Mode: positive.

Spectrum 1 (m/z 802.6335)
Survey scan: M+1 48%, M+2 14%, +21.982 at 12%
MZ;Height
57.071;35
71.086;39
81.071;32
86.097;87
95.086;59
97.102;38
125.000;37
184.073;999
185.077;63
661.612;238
Composition C45H89NO8P+; not identified further. Likely class: Glycerophospholipids. Confidence 1.00. Eluted at 193 s. Collision energy 30.
Peaks:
  86.097 C5H12N+
  95.086 C7H11+
  184.073 C9H12O4+•

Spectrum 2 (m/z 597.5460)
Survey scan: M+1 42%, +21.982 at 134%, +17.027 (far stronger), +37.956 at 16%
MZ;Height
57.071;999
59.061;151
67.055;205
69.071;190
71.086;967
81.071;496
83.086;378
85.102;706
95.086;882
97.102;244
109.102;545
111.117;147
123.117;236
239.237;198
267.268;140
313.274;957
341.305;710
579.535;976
Ion C37H73O5+, likely [M+H]+ of C37H72O5; structure open. Likely class: Glycerolipids. Confidence 0.97. Eluted at 193 s. Collision energy 30.
Peaks:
  57.071 C4H9+
  67.055 C5H7+
  69.071 C5H9+
  71.086 C5H11+
  81.071 C6H9+
  83.086 C6H11+
  85.102 C6H13+
  95.086 C7H11+
  97.102 C7H13+
  109.102 C8H13+
  111.117 C8H15+
  123.117 C9H15+

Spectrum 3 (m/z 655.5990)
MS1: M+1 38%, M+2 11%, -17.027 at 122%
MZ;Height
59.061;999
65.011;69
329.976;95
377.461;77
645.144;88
Composition C39H79N2O5+; not identified further. This ion alone may not settle the call. Confidence 0.98. Eluted at 193 s. Collision energy 30.
Peaks:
  59.061 C2H7N2+

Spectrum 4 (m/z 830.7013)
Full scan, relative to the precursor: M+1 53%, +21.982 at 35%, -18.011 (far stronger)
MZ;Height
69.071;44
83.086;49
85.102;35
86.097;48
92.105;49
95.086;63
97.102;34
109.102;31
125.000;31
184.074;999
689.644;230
Lipid: PC O-40:1 (C48H96NO7P, [M+H]+). Eluted at 194 s. Collision energy 30.
Peaks:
  69.071 C5H9+
  83.086 C6H11+
  86.097 C5H12N+
  95.086 C7H11+
  184.074 C5H15NO4P+

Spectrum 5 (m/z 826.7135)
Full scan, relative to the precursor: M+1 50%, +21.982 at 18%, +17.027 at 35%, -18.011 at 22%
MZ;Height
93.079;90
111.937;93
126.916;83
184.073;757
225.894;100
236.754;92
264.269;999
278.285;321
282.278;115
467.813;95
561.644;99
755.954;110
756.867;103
[M+H]+ of HexCer 43:1;O2, C49H95NO8 (rule-based lipid annotation). Sum composition; the individual chains are not resolved. Eluted at 195 s. Collision energy 30.
Peaks:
  264.269 C18H34N+
  278.285 C19H36N+

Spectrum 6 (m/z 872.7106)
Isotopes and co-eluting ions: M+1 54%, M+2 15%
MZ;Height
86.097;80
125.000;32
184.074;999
Fragments are those of a phosphatidylcholine. Mass fits PC 42:1, C50H98NO8P, as [M+H]+. Only the total of carbons and double bonds is known. Eluted at 195 s. Collision energy 30.
Peaks:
  86.097 C5H12N+
  184.074 C5H15NO4P+

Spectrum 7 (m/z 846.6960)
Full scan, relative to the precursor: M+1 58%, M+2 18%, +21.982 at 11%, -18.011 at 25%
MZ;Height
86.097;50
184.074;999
Lipid: PC 40:0 (C48H96NO8P, [M+H]+). Only the total of carbons and double bonds is known. Eluted at 196 s. Collision energy 30.
Peaks:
  86.097 C5H12N+
  184.074 C5H15NO4P+

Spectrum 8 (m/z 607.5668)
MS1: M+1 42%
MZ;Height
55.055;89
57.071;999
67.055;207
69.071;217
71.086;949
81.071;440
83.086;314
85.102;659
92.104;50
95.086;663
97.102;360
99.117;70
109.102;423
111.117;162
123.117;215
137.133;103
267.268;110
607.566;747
Composition C39H75O4+; not identified further. Likely class: Glycerolipids. Confidence 1.00. Eluted at 197 s. Collision energy 30.
Peaks:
  55.055 C4H7+
  57.071 C4H9+
  67.055 C5H7+
  69.071 C5H9+
  71.086 C5H11+
  81.071 C6H9+
  83.086 C6H11+
  85.102 C6H13+
  95.086 C7H11+
  97.102 C7H13+
  99.117 C7H15+
  109.102 C8H13+
  111.117 C8H15+
  123.117 C9H15+
  137.133 C10H17+
  607.566 C39H75O4+ (precursor)

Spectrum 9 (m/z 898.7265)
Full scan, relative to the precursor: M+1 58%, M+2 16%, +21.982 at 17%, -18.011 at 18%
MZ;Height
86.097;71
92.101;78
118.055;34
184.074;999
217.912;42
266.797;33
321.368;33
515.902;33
[M+H]+ of PC 44:2, C52H100NO8P (rule-based lipid annotation). Eluted at 197 s. Collision energy 30.
Peaks:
  86.097 C5H12N+
  184.074 C5H15NO4P+

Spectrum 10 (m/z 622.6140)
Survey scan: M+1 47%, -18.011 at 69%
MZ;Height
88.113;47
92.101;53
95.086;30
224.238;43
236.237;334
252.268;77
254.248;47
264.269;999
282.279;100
[M+H]+ of Cer 40:1;O2, C40H79NO3 (rule-based lipid annotation). Eluted at 198 s. Collision energy 30.
Peaks:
  88.113 C5H14N+
  224.238 C15H30N+

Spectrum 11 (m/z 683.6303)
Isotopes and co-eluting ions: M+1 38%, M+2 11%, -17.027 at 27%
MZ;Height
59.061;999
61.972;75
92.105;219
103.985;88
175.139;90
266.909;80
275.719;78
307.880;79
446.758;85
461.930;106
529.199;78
Composition C41H83N2O5+; not identified further. This ion alone may not settle the call. Confidence 0.98. Eluted at 198 s. Collision energy 30.
Peaks:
  59.061 C2H7N2+

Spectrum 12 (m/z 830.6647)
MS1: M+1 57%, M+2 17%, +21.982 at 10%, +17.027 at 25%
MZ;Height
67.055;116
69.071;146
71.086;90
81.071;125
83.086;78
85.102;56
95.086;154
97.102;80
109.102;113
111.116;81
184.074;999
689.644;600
Composition C47H93NO8P+; not identified further. Confidence 0.99. Eluted at 201 s. Collision energy 30.
Peaks:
  67.055 C5H7+
  69.071 C5H9+
  71.086 C5H11+
  81.071 C6H9+
  83.086 C6H11+
  85.102 C6H13+
  95.086 C7H11+
  97.102 C7H13+
  109.102 C8H13+
  184.074 C5H15NO4P+

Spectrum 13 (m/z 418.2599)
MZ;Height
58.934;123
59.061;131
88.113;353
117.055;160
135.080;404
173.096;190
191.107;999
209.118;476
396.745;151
Composition C24H36NO5+; not identified further. Likely class: Benzene and substituted derivatives. Confidence 1.00. Eluted at 204 s. Collision energy 30.
Peaks:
  117.055 C5H9O3+
  135.080 C9H11O+
  173.096 C12H13O+
  191.107 C12H15O2+
  209.118 C12H17O3+

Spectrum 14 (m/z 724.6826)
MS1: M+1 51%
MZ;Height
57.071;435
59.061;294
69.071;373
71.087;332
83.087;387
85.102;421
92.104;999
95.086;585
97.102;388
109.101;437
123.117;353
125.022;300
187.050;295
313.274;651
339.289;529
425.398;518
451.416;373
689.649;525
[M+NH4]+ of DG 42:1, C45H86O5 (rule-based lipid annotation). Only the total of carbons and double bonds is known. Eluted at 206 s. Collision energy 30.
Peaks:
  57.071 C4H9+
  69.071 C5H9+
  71.087 C5H11+
  83.087 C6H11+
  85.102 C6H13+
  95.086 C7H11+
  97.102 C7H13+
  109.101 C8H13+
  123.117 C9H15+
  451.416 C29H55O3+
  689.649 C45H85O4+ (H2O + NH3 lost)

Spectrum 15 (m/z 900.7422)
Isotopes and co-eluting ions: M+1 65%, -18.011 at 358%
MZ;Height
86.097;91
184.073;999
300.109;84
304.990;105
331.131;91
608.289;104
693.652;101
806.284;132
Lipid: PC 44:1 (C52H102NO8P, [M+H]+). Only the total of carbons and double bonds is known. Eluted at 207 s. Collision energy 30.
Peaks:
  86.097 C5H12N+
  184.073 C9H12O4+•

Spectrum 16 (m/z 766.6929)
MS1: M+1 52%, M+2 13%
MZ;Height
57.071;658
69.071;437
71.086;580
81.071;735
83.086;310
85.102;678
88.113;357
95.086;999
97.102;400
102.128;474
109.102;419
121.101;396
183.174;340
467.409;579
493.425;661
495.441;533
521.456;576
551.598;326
Composition C47H92NO6+; not identified further. Likely class: Glycerolipids. Confidence 0.99. Eluted at 209 s. Collision energy 30.
Peaks:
  57.071 C4H9+
  69.071 C5H9+
  71.086 C5H11+
  81.071 C6H9+
  83.086 C6H11+
  85.102 C6H13+
  95.086 C7H11+
  97.102 C7H13+
  109.102 C8H13+
  121.101 C9H13+

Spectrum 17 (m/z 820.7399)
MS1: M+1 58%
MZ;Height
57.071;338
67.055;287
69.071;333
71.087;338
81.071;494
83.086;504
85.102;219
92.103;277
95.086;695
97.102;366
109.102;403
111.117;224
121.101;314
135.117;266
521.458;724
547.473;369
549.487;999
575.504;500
triacylglycerol; TG 48:2; C51H94O6; [M+NH4]+. Eluted at 211 s. Collision energy 30.
Peaks:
  57.071 C4H9+
  67.055 C5H7+
  69.071 C5H9+
  71.087 C5H11+
  81.071 C6H9+
  83.086 C6H11+
  85.102 C6H13+
  95.086 C7H11+
  97.102 C7H13+
  109.102 C8H13+
  111.117 C8H15+
  121.101 C9H13+
  135.117 C10H15+
  521.458 C33H61O4+
  547.473 C35H63O4+

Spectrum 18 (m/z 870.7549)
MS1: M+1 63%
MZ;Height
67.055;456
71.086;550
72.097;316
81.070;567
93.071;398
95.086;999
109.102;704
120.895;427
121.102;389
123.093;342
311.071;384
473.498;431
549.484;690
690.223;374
Composition C53H101NNaO6+; not identified further. This ion alone may not settle the call. Confidence 0.98. Eluted at 211 s. Collision energy 30.
Peaks:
  67.055 C5H7+
  71.086 C5H11+
  81.070 C6H9+
  93.071 C7H9+
  95.086 C7H11+
  109.102 C8H13+
  121.102 C9H13+

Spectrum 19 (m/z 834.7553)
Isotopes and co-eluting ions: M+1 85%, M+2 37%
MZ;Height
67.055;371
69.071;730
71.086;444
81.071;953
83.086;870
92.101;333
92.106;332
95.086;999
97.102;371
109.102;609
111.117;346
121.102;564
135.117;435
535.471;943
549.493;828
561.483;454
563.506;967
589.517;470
[M+NH4]+ of TG 49:2, C52H96O6 (rule-based lipid annotation). Sum composition; the individual chains are not resolved. Eluted at 213 s. Collision energy 30.
Peaks:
  67.055 C5H7+
  69.071 C5H9+
  71.086 C5H11+
  81.071 C6H9+
  83.086 C6H11+
  95.086 C7H11+
  97.102 C7H13+
  109.102 C8H13+
  111.117 C8H15+
  121.102 C9H13+
  135.117 C10H15+
  549.493 C35H65O4+
  563.506 C36H67O4+

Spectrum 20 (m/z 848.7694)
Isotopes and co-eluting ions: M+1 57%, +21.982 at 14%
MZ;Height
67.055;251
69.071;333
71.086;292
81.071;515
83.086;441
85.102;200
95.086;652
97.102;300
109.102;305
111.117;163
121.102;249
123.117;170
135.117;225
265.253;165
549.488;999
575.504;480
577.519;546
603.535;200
Level 3: TG 50:2 | C53H98O6 | [M+NH4]+. Only the total of carbons and double bonds is known. Eluted at 214 s. Collision energy 30.
Peaks:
  67.055 C5H7+
  69.071 C5H9+
  71.086 C5H11+
  81.071 C6H9+
  83.086 C6H11+
  85.102 C6H13+
  95.086 C7H11+
  97.102 C7H13+
  109.102 C8H13+
  111.117 C8H15+
  121.102 C9H13+
  123.117 C9H15+
  135.117 C10H15+

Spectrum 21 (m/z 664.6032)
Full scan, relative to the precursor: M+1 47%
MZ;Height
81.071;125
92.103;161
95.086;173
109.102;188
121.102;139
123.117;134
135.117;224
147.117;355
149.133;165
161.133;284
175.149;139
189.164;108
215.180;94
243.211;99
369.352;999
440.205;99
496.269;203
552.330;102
Level 3: CE 18:3 | C45H74O2 | [M+NH4]+. Double-bond position and branching are not determined. Eluted at 214 s. Collision energy 30.
Peaks:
  81.071 C6H9+
  95.086 C7H11+
  109.102 C8H13+
  121.102 C9H13+
  123.117 C9H15+
  135.117 C10H15+
  147.117 C11H15+
  149.133 C11H17+
  161.133 C12H17+
  175.149 C13H19+
  243.211 C18H27+

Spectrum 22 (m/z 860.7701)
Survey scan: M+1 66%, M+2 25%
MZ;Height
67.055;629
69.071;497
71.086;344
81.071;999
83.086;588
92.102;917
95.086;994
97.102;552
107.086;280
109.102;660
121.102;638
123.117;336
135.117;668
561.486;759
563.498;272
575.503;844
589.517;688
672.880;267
Composition C54H102NO6+; not identified further. Likely class: Glycerolipids. Confidence 0.96. Eluted at 214 s. Collision energy 30.
Peaks:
  67.055 C5H7+
  69.071 C5H9+
  71.086 C5H11+
  81.071 C6H9+
  83.086 C6H11+
  95.086 C7H11+
  97.102 C7H13+
  107.086 C8H11+
  109.102 C8H13+
  121.102 C9H13+
  123.117 C9H15+
  135.117 C10H15+

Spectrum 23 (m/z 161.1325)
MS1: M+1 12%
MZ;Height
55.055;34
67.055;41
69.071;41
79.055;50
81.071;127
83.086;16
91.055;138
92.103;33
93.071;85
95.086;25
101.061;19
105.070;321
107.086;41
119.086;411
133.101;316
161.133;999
Composition C12H17+; not identified further. May be an in-source fragment. Confidence 0.99. Eluted at 215 s. Collision energy 30.
Peaks:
  55.055 C4H7+
  67.055 C5H7+ (C7H10 lost)
  69.071 C5H9+ (C7H8 lost)
  79.055 C6H7+ (C6H10 lost)
  81.071 C6H9+ (C6H8 lost)
  91.055 C7H7+ (C5H10 lost)
  93.071 C7H9+ (C5H8 lost)
  95.086 C7H11+ (C5H6 lost)
  105.070 C8H9+ (C4H8 lost)
  107.086 C8H11+ (C4H6 lost)
  119.086 C9H11+ (C3H6 lost)
  133.101 C10H13+ (C2H4 lost)
  161.133 C12H17+ (precursor)

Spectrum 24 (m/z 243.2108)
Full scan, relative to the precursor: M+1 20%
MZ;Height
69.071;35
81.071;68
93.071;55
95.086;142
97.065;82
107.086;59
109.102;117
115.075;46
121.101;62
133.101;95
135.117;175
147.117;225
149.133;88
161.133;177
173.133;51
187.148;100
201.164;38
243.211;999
Composition C18H27+; not identified further. Confidence 1.00. Eluted at 215 s. Collision energy 30.
Peaks:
  69.071 C5H9+
  81.071 C6H9+
  93.071 C7H9+
  95.086 C7H11+
  107.086 C8H11+
  109.102 C8H13+
  121.101 C9H13+
  133.101 C10H13+
  135.117 C10H15+
  147.117 C11H15+ (C7H12 lost)
  149.133 C11H17+ (C7H10 lost)
  161.133 C12H17+ (C6H10 lost)
  173.133 C13H17+ (C5H10 lost)
  187.148 C14H19+ (C4H8 lost)
  201.164 C15H21+ (C3H6 lost)
  243.211 C18H27+ (precursor)

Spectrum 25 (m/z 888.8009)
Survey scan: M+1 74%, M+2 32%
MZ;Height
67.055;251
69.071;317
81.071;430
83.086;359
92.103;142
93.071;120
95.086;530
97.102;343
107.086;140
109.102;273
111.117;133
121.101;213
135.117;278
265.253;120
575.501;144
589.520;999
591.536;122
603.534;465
Ion C56H106NO6+, likely [M+NH4]+ of C56H102O6; structure open. Likely class: Glycerolipids. Confidence 0.99. Eluted at 216 s. Collision energy 30.
Peaks:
  67.055 C5H7+
  69.071 C5H9+
  81.071 C6H9+
  83.086 C6H11+
  93.071 C7H9+
  95.086 C7H11+
  97.102 C7H13+
  107.086 C8H11+
  109.102 C8H13+
  111.117 C8H15+
  121.101 C9H13+
  135.117 C10H15+
  589.520 C38H69O4+
  591.536 C38H71O4+

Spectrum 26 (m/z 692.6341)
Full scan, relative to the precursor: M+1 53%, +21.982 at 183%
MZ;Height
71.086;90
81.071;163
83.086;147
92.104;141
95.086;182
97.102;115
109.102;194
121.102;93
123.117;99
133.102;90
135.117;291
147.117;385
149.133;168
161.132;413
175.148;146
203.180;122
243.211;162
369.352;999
Lipid: CE 20:3 (C47H78O2, [M+NH4]+). Eluted at 217 s. Collision energy 30.
Peaks:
  71.086 C5H11+
  81.071 C6H9+
  83.086 C6H11+
  95.086 C7H11+
  97.102 C7H13+
  109.102 C8H13+
  121.102 C9H13+
  123.117 C9H15+
  133.102 C10H13+
  135.117 C10H15+
  147.117 C11H15+
  149.133 C11H17+
  175.148 C13H19+
  203.180 C15H23+

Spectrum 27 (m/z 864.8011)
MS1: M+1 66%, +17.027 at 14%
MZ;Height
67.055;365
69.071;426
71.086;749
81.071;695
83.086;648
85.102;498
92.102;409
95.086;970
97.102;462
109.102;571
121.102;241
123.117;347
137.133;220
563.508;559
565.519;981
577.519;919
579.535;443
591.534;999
triacylglycerol; TG 51:1; C54H102O6; [M+NH4]+. Sum composition; the individual chains are not resolved. Eluted at 219 s. Collision energy 30.
Peaks:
  67.055 C5H7+
  69.071 C5H9+
  71.086 C5H11+
  81.071 C6H9+
  83.086 C6H11+
  85.102 C6H13+
  95.086 C7H11+
  97.102 C7H13+
  109.102 C8H13+
  121.102 C9H13+
  123.117 C9H15+
  137.133 C10H17+
  563.508 C36H67O4+

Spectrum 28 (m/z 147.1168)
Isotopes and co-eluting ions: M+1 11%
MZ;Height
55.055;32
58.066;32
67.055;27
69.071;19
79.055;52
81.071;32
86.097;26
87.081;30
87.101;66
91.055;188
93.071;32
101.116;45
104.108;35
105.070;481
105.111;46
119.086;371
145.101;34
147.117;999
Composition C11H15+; not identified further. Confidence 1.00. Possibly an in-source product of scan 24. Eluted at 219 s. Collision energy 30.
Peaks:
  55.055 C4H7+ (C7H8 lost)
  67.055 C5H7+ (C6H8 lost)
  69.071 C5H9+ (C6H6 lost)
  79.055 C6H7+ (C5H8 lost)
  81.071 C6H9+ (C5H6 lost)
  91.055 C7H7+ (C4H8 lost)
  93.071 C7H9+ (C4H6 lost)
  105.070 C8H9+ (C3H6 lost)
  119.086 C9H11+ (C2H4 lost)
  147.117 C11H15+ (precursor)

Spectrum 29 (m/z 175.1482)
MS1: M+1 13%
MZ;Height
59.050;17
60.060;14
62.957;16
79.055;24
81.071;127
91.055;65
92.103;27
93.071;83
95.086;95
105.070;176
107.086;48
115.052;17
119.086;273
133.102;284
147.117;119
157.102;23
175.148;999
Composition C13H19+; not identified further. Confidence 1.00. Eluted at 219 s. Collision energy 30.
Peaks:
  79.055 C6H7+ (C7H12 lost)
  81.071 C6H9+ (C7H10 lost)
  91.055 C7H7+ (C6H12 lost)
  93.071 C7H9+ (C6H10 lost)
  95.086 C7H11+ (C6H8 lost)
  105.070 C8H9+ (C5H10 lost)
  107.086 C8H11+ (C5H8 lost)
  119.086 C9H11+ (C4H8 lost)
  133.102 C10H13+ (C3H6 lost)
  147.117 C11H15+ (C2H4 lost)
  175.148 C13H19+ (precursor)

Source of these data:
Sample origin: Homo sapiens
Acquired on: Thermo Q Exactive Orbitrap
Run details: strain: A375; material: melanoma cells; extract: methanol; method: positive ion mode, C18 reversed phase; chromatography: Reversed phase; Phenomenex Kinetex C18 (30 x 2.1mm,1.7 um)
Dataset: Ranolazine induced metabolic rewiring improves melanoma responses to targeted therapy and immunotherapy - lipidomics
